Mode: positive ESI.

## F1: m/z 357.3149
163.1480 999 C12H19+
149.1325 908
357.3151 662 C25H41O+ precursor
95.0855 647 C7H11+
109.1012 460 C8H13+
121.1011 367
107.0855 366 C8H11+
81.0700 358 C6H9+
135.1167 345
123.1168 255
191.1793 214 C14H23+
93.0699 205 C7H9+
69.0702 186 C5H9+
97.1011 152 C7H13+
177.1636 135 C13H21+
83.0856 121 C6H11+
147.1167 117 C11H15+
119.0855 113 C9H11+
339.3043 102 C25H39+ (H2O lost)
161.1325 99 C12H17+
133.1011 93 C10H13+
175.1480 73 C13H19+
55.0547 72 C4H7+
97.0649 72 C6H9O+
67.0546 71 C5H7+
137.1323 69 C10H17+
105.0699 67 C8H9+
217.1952 62 C16H25+
ID: Composition C25H41O+; not identified further. RT = 5.1 min

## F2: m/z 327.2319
123.0439 999 C7H7O2+
81.0700 577 C6H9+
149.1324 361
95.0855 304 C7H11+
121.1011 267
163.0753 245 C10H11O2+
109.1012 232 C8H13+
107.0855 227 C8H11+
327.2320 199 C22H31O2+ precursor
163.1480 197 C12H19+
135.1167 181
93.0699 160 C7H9+
191.1793 132 C14H23+
123.1167 118
149.0597 112 C9H9O2+
137.0596 90 C8H9O2+
177.0910 63 C11H13O2+
69.0702 61
189.0910 53 C12H13O2+
67.0545 52 C5H7+
177.1637 52 C13H21+
175.0752 50 C11H11O2+
161.0596 46 C10H9O2+
203.1792 45 C15H23+
83.0856 45 C6H11+
203.1067 42 C13H15O2+
79.0544 41 C6H7+
217.1225 37 C14H17O2+
ID: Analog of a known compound (CC(C)=CCCC(C)=CCCC(C)=CCC=C(C)CCc1cc(O)ccc1O); mass difference -56.0626, -C4H8. That gives C22H30O2 ([M+H]+). The formula is firmer than the structure. RT = 5.2 min

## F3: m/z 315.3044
315.3052 999 C23H39+ precursor
95.0855 981 C7H11+
109.1011 933 C8H13+
123.1167 582
81.0700 549 C6H9+
163.1480 532 C12H19+
191.1792 488 C14H23+
177.1637 472 C13H21+
149.1324 444
121.1010 424
135.1167 375
137.1324 348 C10H17+
107.0855 336 C8H11+
83.0856 250 C6H11+
69.0702 247 C5H9+
123.0440 200
97.1011 185 C7H13+
205.1950 177 C15H25+
245.2262 147 C18H29+ (C5H10 lost)
93.0698 130 C7H9+
57.0703 128 C4H9+
67.0546 117 C5H7+
111.1166 113 C8H15+
231.2105 112 C17H27+ (C6H12 lost)
151.1479 109 C11H19+
175.1479 108 C13H19+
189.1634 98 C14H21+
161.1325 91 C12H17+
ID: Composition C23H39+; not identified further. RT = 5.2 min

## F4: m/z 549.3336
191.1793 999 C14H23+
163.1480 721 C12H19+
95.0855 590 C7H11+
203.0102 583 C7H8O5P+
109.1011 565 C8H13+
149.1324 548
123.1167 325
135.1167 284
81.0700 279 C6H9+
217.0261 274 C8H10O5P+
121.1011 236
107.0855 208 C8H11+
325.1197 189 C16H22O5P+
205.1949 182 C15H25+
177.1637 142 C13H21+
229.0261 140 C9H10O5P+
243.0416 135 C10H12O5P+
137.1323 128 C10H17+
259.0725 111 C11H16O5P+
145.0647 110 C10H9O+
217.1953 104 C16H25+
339.1359 102 C17H24O5P+
531.3208 99
69.0701 96 C5H9+
192.1828 95
203.1794 92 C15H23+
93.0698 91 C7H9+
123.0439 91 C7H7O2+
ID: Ion C31H50O6P+; neutral C31H49O6P, RDBE 8; structure open. RT = 5.1 min

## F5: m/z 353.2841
161.0961 999 C11H13O+
353.2839 615 C25H37O+ precursor
147.0804 472 C10H11O+
163.1481 386 C12H19+
95.0855 327 C7H11+
109.1011 215 C8H13+
149.1325 202
123.0440 163
107.0855 156 C8H11+
135.0803 149 C9H11O+
121.1011 134
81.0700 125 C6H9+
123.1168 103
191.1792 100 C14H23+
135.1168 88
119.0854 76 C9H11+
93.0698 74 C7H9+
121.0648 71 C8H9O+
133.1010 71 C10H13+
175.1478 62 C13H19+
105.0699 56 C8H9+
137.1324 55 C10H17+
205.1947 49 C15H25+
163.1120 48 C11H15O+
95.0491 48 C6H7O+
215.1426 47 C15H19O+
107.0490 46 C7H7O+
69.0701 45 C5H9+
ID: Composition C25H37O+; not identified further. RT = 5.2 min

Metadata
Source given for the study: environmental samples
Mass spectrometer: Q Exactive
Study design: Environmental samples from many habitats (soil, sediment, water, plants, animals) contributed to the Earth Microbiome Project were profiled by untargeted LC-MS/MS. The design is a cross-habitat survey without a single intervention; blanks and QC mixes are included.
Preparation in this study: Extraction in 7:3 MeOH:water (bulk) or 9:1 ethanol:water (swabs), Oasis HLB SPE, Vanquish UHPLC Kinetex C18, Q Exactive positive-mode DDA.
Method: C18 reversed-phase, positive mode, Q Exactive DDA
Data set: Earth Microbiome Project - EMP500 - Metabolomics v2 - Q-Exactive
